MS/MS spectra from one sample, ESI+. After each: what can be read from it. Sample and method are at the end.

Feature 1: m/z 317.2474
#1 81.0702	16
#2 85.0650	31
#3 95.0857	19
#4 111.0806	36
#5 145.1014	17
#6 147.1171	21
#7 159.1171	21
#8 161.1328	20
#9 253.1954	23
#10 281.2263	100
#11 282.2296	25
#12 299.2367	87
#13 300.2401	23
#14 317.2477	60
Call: C21H32O2, [M+H]+: pregnenolone or an isomer (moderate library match). CC(=O)C1CCC2C3CC=C4CC(O)CCC4(C)C3CCC12C. Retention 2.9 min.
Peak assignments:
  317.2477: C21H33O2+ precursor
  299.2367: C21H31O+ loss of H2O
  281.2263: C21H29+ loss of 2 H2O
  161.1328: C12H17+
  159.1171: C12H15+
  147.1171: C11H15+
  145.1014: C11H13+
  95.0857: C7H11+
  85.0650: C5H9O+
  81.0702: C6H9+

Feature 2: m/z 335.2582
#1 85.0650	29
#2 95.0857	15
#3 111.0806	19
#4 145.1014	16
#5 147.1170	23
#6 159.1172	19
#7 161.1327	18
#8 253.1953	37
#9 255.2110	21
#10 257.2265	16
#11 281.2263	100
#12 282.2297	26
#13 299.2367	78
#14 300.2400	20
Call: Level 3: related to the [M+H-H2O]+ ion of aphidicolin, CC1(CO)C(O)CCC2(C)C1CCC1CC3CC12CCC3(O)CO, with +CH2 (+14.0157 Da). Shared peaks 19, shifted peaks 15. Ion formula C21H35O3+. The formula is firmer than the structure. Retention 2.9 min.
Peak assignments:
  299.2367: C21H31O+ loss of 2 H2O
  281.2263: C21H29+ loss of 3 H2O
  257.2265: C19H29+ loss of C2H6O3
  255.2110: C19H27+ loss of C2H8O3
  253.1953: C19H25+ loss of C2H10O3
  161.1327: C12H17+
  159.1172: C12H15+
  147.1170: C11H15+
  145.1014: C11H13+
  95.0857: C7H11+

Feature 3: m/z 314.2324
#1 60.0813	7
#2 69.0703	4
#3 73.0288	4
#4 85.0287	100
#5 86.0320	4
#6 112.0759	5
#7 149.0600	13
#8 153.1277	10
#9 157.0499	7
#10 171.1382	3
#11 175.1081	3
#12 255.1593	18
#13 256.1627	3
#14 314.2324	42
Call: Level 3: CAR 10:1 | C17H31NO4 | [M+H]+. Retention 2.9 min.
Peak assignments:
  314.2324: C17H32NO4+ precursor
  255.1593: C14H23O4+ loss of C3H9N
  157.0499: C7H9O4+
  153.1277: C10H17O+
  149.0600: C9H9O2+
  112.0759: C6H10NO+
  85.0287: C4H5O2+
  60.0813: C3H10N+

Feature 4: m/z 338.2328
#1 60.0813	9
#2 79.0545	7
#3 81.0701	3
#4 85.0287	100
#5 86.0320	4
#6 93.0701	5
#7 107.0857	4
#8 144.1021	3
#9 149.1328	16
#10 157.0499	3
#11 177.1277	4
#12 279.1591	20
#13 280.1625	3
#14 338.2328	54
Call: CAR 12:3, C19H31NO4, [M+H]+; acylcarnitine by its class-specific fragments. Retention 2.9 min.
Peak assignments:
  338.2328: C19H32NO4+ precursor
  279.1591: C16H23O4+ loss of C3H9N
  177.1277: C12H17O+
  149.1328: C11H17+
  107.0857: C8H11+
  93.0701: C7H9+
  85.0287: C4H5O2+
  79.0545: C6H7+
  60.0813: C3H10N+

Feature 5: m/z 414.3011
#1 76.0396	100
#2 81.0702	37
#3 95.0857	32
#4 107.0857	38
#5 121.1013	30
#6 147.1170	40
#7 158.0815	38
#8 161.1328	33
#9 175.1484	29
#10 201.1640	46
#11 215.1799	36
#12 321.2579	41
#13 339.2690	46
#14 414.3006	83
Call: Composition C26H40NO3+; not identified further. Class: Steroids and steroid derivatives. Retention 2.9 min.
Peak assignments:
  414.3006: C26H40NO3+ precursor
  339.2690: C24H35O+ loss of C2H5NO2
  321.2579: C24H33+ loss of C2H7NO3
  215.1799: C16H23+
  201.1640: C15H21+
  175.1484: C13H19+
  161.1328: C12H17+
  158.0815: C7H12NO3+
  147.1170: C11H15+
  121.1013: C9H13+
  107.0857: C8H11+
  95.0857: C7H11+
  81.0702: C6H9+
  76.0396: C2H6NO2+

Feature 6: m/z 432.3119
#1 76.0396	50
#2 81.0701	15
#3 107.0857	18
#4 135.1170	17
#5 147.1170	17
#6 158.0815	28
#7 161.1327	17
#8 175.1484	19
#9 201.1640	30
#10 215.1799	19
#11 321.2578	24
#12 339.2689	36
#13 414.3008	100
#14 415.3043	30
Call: C26H43NO5, seen as [M+H-H2O]+. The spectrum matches Glycoursodeoxycholic acid, CC(CCC(=O)NCC(=O)O)C1CCC2C3C(O)CC4CC(O)CCC4(C)C3CCC12C (MSI level 2). Retention 2.9 min.
Peak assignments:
  414.3008: C26H40NO3+ loss of H2O
  339.2689: C24H35O+ loss of C2H7NO3
  321.2578: C24H33+
  215.1799: C16H23+
  201.1640: C15H21+
  175.1484: C13H19+
  161.1327: C12H17+
  158.0815: C7H12NO3+
  147.1170: C11H15+
  135.1170: C10H15+
  107.0857: C8H11+
  81.0701: C6H9+
  76.0396: C2H6NO2+

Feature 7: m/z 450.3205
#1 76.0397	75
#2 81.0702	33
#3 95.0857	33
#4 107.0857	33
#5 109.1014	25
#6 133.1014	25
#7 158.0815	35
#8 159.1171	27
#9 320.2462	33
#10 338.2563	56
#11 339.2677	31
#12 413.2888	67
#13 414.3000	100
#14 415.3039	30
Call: Glycoursodeoxycholic acid, CC(CCC(=O)NCC(=O)O)C1CCC2C3C(O)CC4CC(O)CCC4(C)C3CCC12C or a close isomer (C26H43NO5, [M+H]+). Class: Steroids and steroid derivatives. Retention 3.0 min.
Peak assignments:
  414.3000: C26H40NO3+ loss of 2 H2O
  339.2677: C24H35O+
  159.1171: C12H15+
  158.0815: C7H12NO3+
  133.1014: C10H13+
  109.1014: C8H13+
  107.0857: C8H11+
  95.0857: C7H11+
  81.0702: C6H9+
  76.0397: C2H6NO2+
Candidates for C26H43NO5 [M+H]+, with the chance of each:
  glycodeoxycholic acid, CC(CCC(=O)NCC(=O)O)C1CCC2C3CCC4CC(O)CCC4(C)C3CC(O)C12C 0.30
  Glycoursodeoxycholic acid, CC(CCC(=O)NCC(=O)O)C1CCC2C3C(O)CC4CC(O)CCC4(C)C3CCC12C 0.07
  Glycohyodeoxycholic acid, CC(CCC(=O)NCC(=O)O)C1CCC2C3CC(O)C4CC(O)CCC4(C)C3CCC12C 0.03
  none of these 0.60

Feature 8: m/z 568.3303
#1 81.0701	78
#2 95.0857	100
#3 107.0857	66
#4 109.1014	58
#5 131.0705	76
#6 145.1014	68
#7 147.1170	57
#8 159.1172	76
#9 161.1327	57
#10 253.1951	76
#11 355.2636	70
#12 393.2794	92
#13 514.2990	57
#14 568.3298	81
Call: Composition C30H50NO7S+; not identified further. Retention 3.0 min.
Peak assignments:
  568.3298: C30H50NO7S+ precursor
  514.2990: C30H44NO4S+ loss of 3 H2O
  393.2794: C27H37O2+
  355.2636: C24H35O2+
  253.1951: C19H25+
  161.1327: C12H17+
  159.1172: C12H15+
  147.1170: C11H15+
  145.1014: C11H13+
  131.0705: C6H11O3+
  109.1014: C8H13+
  107.0857: C8H11+
  95.0857: C7H11+
  81.0701: C6H9+

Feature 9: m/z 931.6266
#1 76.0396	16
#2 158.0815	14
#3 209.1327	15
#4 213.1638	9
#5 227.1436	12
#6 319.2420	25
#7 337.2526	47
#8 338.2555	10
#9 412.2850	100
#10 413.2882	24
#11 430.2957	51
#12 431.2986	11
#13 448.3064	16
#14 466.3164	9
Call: Composition C52H87N2O12+; not identified further. Class: Steroids and steroid derivatives. Retention 3.0 min.
Peak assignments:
  466.3164: C26H44NO6+
  448.3064: C26H42NO5+
  430.2957: C26H40NO4+
  412.2850: C26H38NO3+
  337.2526: C24H33O+
  319.2420: C24H31+
  227.1436: C16H19O+
  213.1638: C16H21+
  209.1327: C16H17+
  158.0815: C7H12NO3+
  76.0396: C2H6NO2+
Candidates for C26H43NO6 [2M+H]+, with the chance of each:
  glycocholic acid, CC(CCC(=O)NCC(=O)O)C1CCC2C3C(O)CC4CC(O)CCC4(C)C3CC(O)C12C 0.30
  CC(CCC(=O)NCC(=O)O)C1CCC2C3(O)CCC4CC(O)CCC4(C)C3CC(O)C12C 0.08
  glycohyocholic acid, CC(CCC(=O)NCC(=O)O)C1CCC2C3C(O)C(O)C4CC(O)CCC4(C)C3CCC12C 0.05
  none of these 0.57

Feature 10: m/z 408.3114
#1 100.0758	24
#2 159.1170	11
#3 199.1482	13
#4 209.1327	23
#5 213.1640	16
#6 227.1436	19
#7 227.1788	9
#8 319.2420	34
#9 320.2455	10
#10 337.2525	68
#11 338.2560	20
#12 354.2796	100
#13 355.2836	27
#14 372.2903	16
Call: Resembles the [M+H]+ spectrum of a known compound (CC(CCC(=O)OCCN)C1CCC2C3C(O)CC4CC(O)CCC4(C)C3CC(O)C12C, m/z 452.3370); the precursor differs by -C2H4O. (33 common, 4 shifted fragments) Formula C24H41NO4, [M+H]+. The link is tentative. Retention 3.0 min.
Peak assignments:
  372.2903: C24H38NO2+ loss of 2 H2O
  354.2796: C24H36NO+ loss of 3 H2O
  337.2525: C24H33O+ loss of H9NO3
  319.2420: C24H31+ loss of H11NO4
  213.1640: C16H21+
  209.1327: C16H17+
  199.1482: C15H19+
  159.1170: C12H15+
  100.0758: C5H10NO+

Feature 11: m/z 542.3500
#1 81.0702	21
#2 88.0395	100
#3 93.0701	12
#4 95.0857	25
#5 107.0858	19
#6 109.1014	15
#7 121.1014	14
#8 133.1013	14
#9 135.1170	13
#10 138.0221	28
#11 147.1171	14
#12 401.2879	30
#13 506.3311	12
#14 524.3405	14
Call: Likely formula C29H51NO6S ([M+H]+, ion C29H52NO6S+). Class: Steroids and steroid derivatives. Retention 3.0 min.
Peak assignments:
  524.3405: C29H50NO5S+ loss of H2O
  506.3311: C29H48NO4S+ loss of 2 H2O
  147.1171: C11H15+
  138.0221: C3H8NO3S+
  135.1170: C10H15+
  133.1013: C10H13+
  121.1014: C9H13+
  109.1014: C8H13+
  107.0858: C8H11+
  95.0857: C7H11+
  93.0701: C7H9+
  88.0395: C3H6NO2+
  81.0702: C6H9+

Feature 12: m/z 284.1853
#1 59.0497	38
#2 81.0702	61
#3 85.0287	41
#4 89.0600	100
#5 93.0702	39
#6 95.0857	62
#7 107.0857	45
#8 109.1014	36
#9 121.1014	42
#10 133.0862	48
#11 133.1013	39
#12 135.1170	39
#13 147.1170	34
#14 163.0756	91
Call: Likely formula C15H22O4 ([M+NH4]+, ion C15H26NO4+). Retention 3.0 min.
Peak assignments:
  147.1170: C11H15+
  135.1170: C10H15+
  133.1013: C10H13+
  121.1014: C9H13+
  109.1014: C8H13+
  107.0857: C8H11+
  95.0857: C7H11+
  93.0702: C7H9+
  85.0287: C4H5O2+
  81.0702: C6H9+
  59.0497: C3H7O+

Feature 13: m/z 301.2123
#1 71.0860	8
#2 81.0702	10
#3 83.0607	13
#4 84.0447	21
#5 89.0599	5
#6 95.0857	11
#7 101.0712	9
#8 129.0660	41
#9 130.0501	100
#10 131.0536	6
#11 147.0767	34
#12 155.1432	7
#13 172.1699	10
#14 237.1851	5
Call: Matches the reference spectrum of Gln-C10:0. Formula C15H28N2O4, ion [M+H]+, structure CCCCCCCCCC(=O)NC(CCC(N)=O)C(=O)O. Retention 3.1 min.
Peak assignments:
  172.1699: C10H22NO+
  155.1432: C10H19O+
  147.0767: C5H11N2O3+
  130.0501: C5H8NO3+
  129.0660: C5H9N2O2+
  101.0712: C4H9N2O+
  95.0857: C7H11+
  84.0447: C4H6NO+
  83.0607: C4H7N2+
  81.0702: C6H9+
  71.0860: C5H11+

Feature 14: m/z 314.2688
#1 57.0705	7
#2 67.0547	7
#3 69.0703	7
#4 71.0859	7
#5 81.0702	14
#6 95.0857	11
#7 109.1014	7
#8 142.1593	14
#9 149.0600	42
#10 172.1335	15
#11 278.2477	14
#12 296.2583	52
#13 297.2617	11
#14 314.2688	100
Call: Composition C18H36NO3+; not identified further. Retention 3.1 min.
Peak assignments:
  314.2688: C18H36NO3+ precursor
  296.2583: C18H34NO2+ loss of H2O
  278.2477: C18H32NO+ loss of 2 H2O
  172.1335: C9H18NO2+
  142.1593: C9H20N+
  109.1014: C8H13+
  95.0857: C7H11+
  81.0702: C6H9+
  71.0859: C5H11+
  69.0703: C5H9+
  67.0547: C5H7+
  57.0705: C4H9+

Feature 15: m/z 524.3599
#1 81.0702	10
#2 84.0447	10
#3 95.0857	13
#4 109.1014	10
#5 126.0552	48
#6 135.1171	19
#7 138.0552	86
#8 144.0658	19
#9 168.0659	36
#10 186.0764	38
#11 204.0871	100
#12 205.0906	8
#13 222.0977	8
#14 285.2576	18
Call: Likely formula C29H49NO7 ([M+H]+, ion C29H50NO7+). Retention 3.1 min.
Peak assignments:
  285.2576: C21H33+
  222.0977: C8H16NO6+
  204.0871: C8H14NO5+
  186.0764: C8H12NO4+
  168.0659: C8H10NO3+
  144.0658: C6H10NO3+
  138.0552: C7H8NO2+
  135.1171: C10H15+
  126.0552: C6H8NO2+
  109.1014: C8H13+
  95.0857: C7H11+
  84.0447: C4H6NO+
  81.0702: C6H9+
Candidates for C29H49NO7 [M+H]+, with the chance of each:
  CC(=O)NC1C(OC(C)C2CCC3C4CCC5CC(O)CCC5(C)C4CCC23C)OC(CO)C(O)C1O (in silico) 0.08
  CC(=O)NC1C(OC2CCC3(C)C(CCC4C3CCC3(C)C(C(C)O)CCC43)C2)OC(CO)C(O)C1O (in silico) 0.08
  none of these 0.84

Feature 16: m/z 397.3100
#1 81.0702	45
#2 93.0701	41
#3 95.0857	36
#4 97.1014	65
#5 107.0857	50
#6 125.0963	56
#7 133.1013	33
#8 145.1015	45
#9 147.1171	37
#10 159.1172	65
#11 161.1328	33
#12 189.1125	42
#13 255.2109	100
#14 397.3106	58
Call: Composition C27H41O2+; not identified further. Retention 3.1 min.
Peak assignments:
  397.3106: C27H41O2+ precursor
  255.2109: C19H27+
  161.1328: C12H17+
  159.1172: C12H15+
  147.1171: C11H15+
  145.1015: C11H13+
  133.1013: C10H13+
  125.0963: C8H13O+
  107.0857: C8H11+
  97.1014: C7H13+
  95.0857: C7H11+
  93.0701: C7H9+
  81.0702: C6H9+

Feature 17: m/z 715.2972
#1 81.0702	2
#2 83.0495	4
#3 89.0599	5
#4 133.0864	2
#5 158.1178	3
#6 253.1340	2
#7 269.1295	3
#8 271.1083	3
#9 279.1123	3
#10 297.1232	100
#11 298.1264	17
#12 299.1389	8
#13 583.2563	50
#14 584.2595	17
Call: Likely formula C38H42N4O10 ([M+H]+, ion C38H43N4O10+). Class: Tetrapyrroles and derivatives. Retention 3.1 min.
Peak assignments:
  583.2563: C33H35N4O6+
  299.1389: C17H19N2O3+
  297.1232: C17H17N2O3+

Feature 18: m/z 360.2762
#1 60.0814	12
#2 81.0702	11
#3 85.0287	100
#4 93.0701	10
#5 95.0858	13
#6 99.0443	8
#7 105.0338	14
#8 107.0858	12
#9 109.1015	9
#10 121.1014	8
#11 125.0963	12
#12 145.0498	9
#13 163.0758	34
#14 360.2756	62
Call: CAR 12:0;O, C19H37NO5, [M+H]+; acylcarnitine by its class-specific fragments. Retention 3.1 min.
Peak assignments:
  360.2756: C19H38NO5+ precursor
  163.0758: C10H11O2+
  145.0498: C6H9O4+
  125.0963: C8H13O+
  121.1014: C9H13+
  109.1015: C8H13+
  107.0858: C8H11+
  105.0338: C7H5O+
  99.0443: C5H7O2+
  95.0858: C7H11+
  93.0701: C7H9+
  85.0287: C4H5O2+
  81.0702: C6H9+
  60.0814: C3H10N+

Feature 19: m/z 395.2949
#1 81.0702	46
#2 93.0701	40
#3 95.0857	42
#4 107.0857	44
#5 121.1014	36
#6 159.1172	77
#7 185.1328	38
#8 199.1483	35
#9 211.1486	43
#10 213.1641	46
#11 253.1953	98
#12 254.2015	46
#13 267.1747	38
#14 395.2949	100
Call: Composition C27H39O2+; not identified further. Class: Steroids and steroid derivatives. Retention 3.1 min.
Peak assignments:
  395.2949: C27H39O2+ precursor
  267.1747: C19H23O+
  253.1953: C19H25+
  213.1641: C16H21+
  211.1486: C16H19+
  199.1483: C15H19+
  185.1328: C14H17+
  159.1172: C12H15+
  121.1014: C9H13+
  107.0857: C8H11+
  95.0857: C7H11+
  93.0701: C7H9+
  81.0702: C6H9+

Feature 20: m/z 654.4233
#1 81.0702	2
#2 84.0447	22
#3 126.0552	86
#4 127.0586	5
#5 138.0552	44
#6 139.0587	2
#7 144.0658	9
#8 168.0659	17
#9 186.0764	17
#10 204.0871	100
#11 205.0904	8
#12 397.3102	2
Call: Composition C35H60NO10+; not identified further. Retention 3.2 min.
Peak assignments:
  204.0871: C8H14NO5+
  186.0764: C8H12NO4+
  168.0659: C8H10NO3+
  144.0658: C6H10NO3+
  138.0552: C7H8NO2+
  126.0552: C6H8NO2+
  84.0447: C4H6NO+

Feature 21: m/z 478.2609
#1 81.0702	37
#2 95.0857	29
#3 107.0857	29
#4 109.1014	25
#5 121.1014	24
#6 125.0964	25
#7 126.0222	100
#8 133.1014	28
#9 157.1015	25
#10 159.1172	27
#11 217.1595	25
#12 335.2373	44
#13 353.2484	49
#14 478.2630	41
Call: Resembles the [M+H-2H2O]+ spectrum of (((3a,4b,7a)-3,4,7-trihydroxy-24-oxocholan-24-yl)amino)ethanesulfonic acid (CC(CCC(=O)NCCS(=O)(=O)O)C1CCC2C3C(O)CC4C(O)C(O)CCC4(C)C3CCC12C, m/z 480.2778); the precursor differs by -H2. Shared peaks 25, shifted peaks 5. Ion formula C26H40NO5S+. The link is tentative. Retention 3.2 min.
Peak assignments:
  478.2630: C26H40NO5S+ precursor
  335.2373: C24H31O+
  217.1595: C15H21O+
  159.1172: C12H15+
  157.1015: C12H13+
  133.1014: C10H13+
  126.0222: C2H8NO3S+
  121.1014: C9H13+
  109.1014: C8H13+
  107.0857: C8H11+
  95.0857: C7H11+
  81.0702: C6H9+

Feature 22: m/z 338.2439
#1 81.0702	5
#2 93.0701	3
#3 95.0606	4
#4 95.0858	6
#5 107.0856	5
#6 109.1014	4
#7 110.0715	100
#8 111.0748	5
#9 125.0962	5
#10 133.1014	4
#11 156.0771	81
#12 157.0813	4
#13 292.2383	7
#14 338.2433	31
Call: Level 3: C18H31N3O3 | [M+H]+ | CCCCCCCCCCCC(=O)NC(Cc1c[nH]cn1)C(=O)O or isomer The spectrum does not separate it from His-C12:0. Retention 3.2 min.
Peak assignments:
  338.2433: C18H32N3O3+ precursor
  292.2383: C17H30N3O+ loss of CH2O2
  156.0771: C6H10N3O2+
  110.0715: C5H8N3+
  109.1014: C8H13+
  95.0858: C7H11+
  95.0606: C5H7N2+
  81.0702: C6H9+

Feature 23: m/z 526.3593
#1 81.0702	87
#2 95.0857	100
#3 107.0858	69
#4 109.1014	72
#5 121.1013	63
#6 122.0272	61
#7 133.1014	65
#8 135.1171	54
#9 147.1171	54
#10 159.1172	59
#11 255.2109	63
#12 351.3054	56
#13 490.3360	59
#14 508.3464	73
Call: Likely formula C29H51NO5S ([M+H]+, ion C29H52NO5S+). Class: Steroids and steroid derivatives. Retention 3.2 min.
Peak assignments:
  508.3464: C29H50NO4S+ loss of H2O
  490.3360: C29H48NO3S+ loss of 2 H2O
  351.3054: C26H39+
  255.2109: C19H27+
  159.1172: C12H15+
  147.1171: C11H15+
  135.1171: C10H15+
  133.1014: C10H13+
  122.0272: C3H8NO2S+
  121.1013: C9H13+
  109.1014: C8H13+
  107.0858: C8H11+
  95.0857: C7H11+
  81.0702: C6H9+

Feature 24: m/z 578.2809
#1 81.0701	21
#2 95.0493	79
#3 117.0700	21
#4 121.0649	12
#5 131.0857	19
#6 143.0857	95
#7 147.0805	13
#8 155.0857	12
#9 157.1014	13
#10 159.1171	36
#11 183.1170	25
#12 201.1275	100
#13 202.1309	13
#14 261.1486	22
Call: Likely formula C26H40O13 ([M+NH4]+, ion C26H44NO13+). Retention 3.2 min.
Peak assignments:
  261.1486: C16H21O3+
  201.1275: C14H17O+
  183.1170: C14H15+
  159.1171: C12H15+
  157.1014: C12H13+
  155.0857: C12H11+
  147.0805: C10H11O+
  143.0857: C11H11+
  131.0857: C10H11+
  121.0649: C8H9O+
  117.0700: C9H9+
  95.0493: C6H7O+
  81.0701: C6H9+

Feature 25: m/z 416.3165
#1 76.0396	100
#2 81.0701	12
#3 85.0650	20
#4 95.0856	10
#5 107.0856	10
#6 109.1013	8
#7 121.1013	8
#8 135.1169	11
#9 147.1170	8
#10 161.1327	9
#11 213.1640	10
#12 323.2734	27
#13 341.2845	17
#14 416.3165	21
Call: Composition C26H42NO3+; not identified further. Class: Steroids and steroid derivatives. Retention 3.2 min.
Peak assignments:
  416.3165: C26H42NO3+ precursor
  341.2845: C24H37O+ loss of C2H5NO2
  323.2734: C24H35+ loss of C2H7NO3
  213.1640: C16H21+
  161.1327: C12H17+
  147.1170: C11H15+
  135.1169: C10H15+
  121.1013: C9H13+
  109.1013: C8H13+
  107.0856: C8H11+
  95.0856: C7H11+
  85.0650: C5H9O+
  81.0701: C6H9+
  76.0396: C2H6NO2+

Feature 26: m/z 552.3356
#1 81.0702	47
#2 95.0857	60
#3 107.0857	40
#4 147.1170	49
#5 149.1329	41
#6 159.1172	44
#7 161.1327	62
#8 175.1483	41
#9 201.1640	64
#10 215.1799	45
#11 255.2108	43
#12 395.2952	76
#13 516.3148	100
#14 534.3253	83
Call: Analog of Cys-UDCA (CC(CCC(=O)NC(CS)C(=O)O)C1CCC2C3C(O)CC4CC(O)CCC4(C)C3CCC12C); mass difference +56.0262, +C3H4O. (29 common, 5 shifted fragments) Ion C30H50NO6S+, neutral C30H49NO6S. The scaffold is a hypothesis. Retention 3.2 min.
Peak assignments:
  516.3148: C30H46NO4S+ loss of 2 H2O
  395.2952: C27H39O2+
  255.2108: C19H27+
  215.1799: C16H23+
  201.1640: C15H21+
  175.1483: C13H19+
  161.1327: C12H17+
  159.1172: C12H15+
  149.1329: C11H17+
  147.1170: C11H15+
  107.0857: C8H11+
  95.0857: C7H11+
  81.0702: C6H9+

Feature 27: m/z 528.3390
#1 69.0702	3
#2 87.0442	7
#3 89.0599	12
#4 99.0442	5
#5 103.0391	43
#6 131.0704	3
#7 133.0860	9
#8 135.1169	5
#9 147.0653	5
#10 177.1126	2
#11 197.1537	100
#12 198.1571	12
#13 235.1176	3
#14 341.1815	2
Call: Likely formula C24H46O11 ([M+NH4]+, ion C24H50NO11+). Retention 3.2 min.
Peak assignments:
  197.1537: C12H21O2+
  147.0653: C6H11O4+
  135.1169: C10H15+
  133.0860: C6H13O3+
  103.0391: C4H7O3+
  99.0442: C5H7O2+
  89.0599: C4H9O2+
  87.0442: C4H7O2+

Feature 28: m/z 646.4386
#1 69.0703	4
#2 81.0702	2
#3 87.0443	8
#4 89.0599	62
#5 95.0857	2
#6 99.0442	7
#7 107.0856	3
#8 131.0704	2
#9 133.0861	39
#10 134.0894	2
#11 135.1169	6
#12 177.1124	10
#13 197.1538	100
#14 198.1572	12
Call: Likely formula C30H60O13 ([M+NH4]+, ion C30H64NO13+). Retention 3.2 min.
Peak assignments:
  197.1538: C12H21O2+
  177.1124: C8H17O4+
  135.1169: C10H15+
  133.0861: C6H13O3+
  99.0442: C5H7O2+
  89.0599: C4H9O2+
  87.0443: C4H7O2+
Candidates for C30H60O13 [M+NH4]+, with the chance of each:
  O=C(CCCCCCCCCO)OCCOCCOCCOCCOCCOCCOCCOCCOCCOCCO (in silico) 0.12
  none of these 0.88

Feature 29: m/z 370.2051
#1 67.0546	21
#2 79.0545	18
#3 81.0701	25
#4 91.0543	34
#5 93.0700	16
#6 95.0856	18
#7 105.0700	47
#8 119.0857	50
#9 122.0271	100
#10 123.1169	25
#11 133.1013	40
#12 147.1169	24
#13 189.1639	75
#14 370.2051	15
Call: Likely formula C19H31NO4S ([M+H]+, ion C19H32NO4S+). Retention 3.3 min.
Peak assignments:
  370.2051: C19H32NO4S+ precursor
  189.1639: C14H21+
  147.1169: C11H15+
  133.1013: C10H13+
  123.1169: C9H15+
  122.0271: C3H8NO2S+
  119.0857: C9H11+
  105.0700: C8H9+
  95.0856: C7H11+
  93.0700: C7H9+
  91.0543: C7H7+
  81.0701: C6H9+
  79.0545: C6H7+
  67.0546: C5H7+
Candidates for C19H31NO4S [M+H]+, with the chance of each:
  CCCCCCCC=CC=CC=CC(CC(=O)O)SCC(N)C(=O)O (in silico) 0.14
  none of these 0.86

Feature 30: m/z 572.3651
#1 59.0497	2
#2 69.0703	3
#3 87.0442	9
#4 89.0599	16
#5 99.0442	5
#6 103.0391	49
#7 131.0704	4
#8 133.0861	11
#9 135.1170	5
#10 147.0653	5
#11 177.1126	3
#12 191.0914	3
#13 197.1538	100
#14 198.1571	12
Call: Likely formula C26H50O12 ([M+NH4]+, ion C26H54NO12+). Retention 3.3 min.
Peak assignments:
  197.1538: C12H21O2+
  147.0653: C6H11O4+
  135.1170: C10H15+
  133.0861: C6H13O3+
  103.0391: C4H7O3+
  99.0442: C5H7O2+
  89.0599: C4H9O2+
  87.0442: C4H7O2+

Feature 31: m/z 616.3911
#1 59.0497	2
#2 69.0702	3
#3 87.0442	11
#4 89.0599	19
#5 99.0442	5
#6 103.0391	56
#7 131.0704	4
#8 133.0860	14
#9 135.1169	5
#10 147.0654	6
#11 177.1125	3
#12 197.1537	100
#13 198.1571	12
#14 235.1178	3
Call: Likely formula C28H54O13 ([M+NH4]+, ion C28H58NO13+). Retention 3.3 min.
Peak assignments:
  197.1537: C12H21O2+
  147.0654: C6H11O4+
  135.1169: C10H15+
  133.0860: C6H13O3+
  131.0704: C6H11O3+
  103.0391: C4H7O3+
  99.0442: C5H7O2+
  89.0599: C4H9O2+
  87.0442: C4H7O2+

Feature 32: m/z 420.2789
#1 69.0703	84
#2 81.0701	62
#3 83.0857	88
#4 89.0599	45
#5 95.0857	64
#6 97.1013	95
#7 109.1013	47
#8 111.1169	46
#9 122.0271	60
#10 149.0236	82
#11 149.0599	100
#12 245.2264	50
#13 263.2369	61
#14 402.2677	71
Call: Likely formula C21H41NO5S ([M+H]+, ion C21H42NO5S+). Retention 3.3 min.
Peak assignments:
  402.2677: C21H40NO4S+ loss of H2O
  263.2369: C18H31O+
  245.2264: C18H29+
  149.0599: C9H9O2+
  149.0236: C8H5O3+
  122.0271: C3H8NO2S+
  111.1169: C8H15+
  109.1013: C8H13+
  97.1013: C7H13+
  95.0857: C7H11+
  83.0857: C6H11+
  81.0701: C6H9+
  69.0703: C5H9+

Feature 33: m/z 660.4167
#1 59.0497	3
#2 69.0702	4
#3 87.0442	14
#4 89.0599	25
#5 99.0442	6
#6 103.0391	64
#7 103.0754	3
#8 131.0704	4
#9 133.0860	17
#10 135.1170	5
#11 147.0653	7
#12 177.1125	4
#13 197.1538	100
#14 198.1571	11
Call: Likely formula C30H58O14 ([M+NH4]+, ion C30H62NO14+). Retention 3.3 min.
Peak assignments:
  197.1538: C12H21O2+
  177.1125: C8H17O4+
  147.0653: C6H11O4+
  135.1170: C10H15+
  133.0860: C6H13O3+
  131.0704: C6H11O3+
  103.0391: C4H7O3+
  99.0442: C5H7O2+
  89.0599: C4H9O2+
  87.0442: C4H7O2+
  69.0702: C5H9+

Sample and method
Organism: Homo sapiens
MS platform: Q Exactive
Material: feces
Time: day 5
Extract: ethanol-water (9:1)
Method: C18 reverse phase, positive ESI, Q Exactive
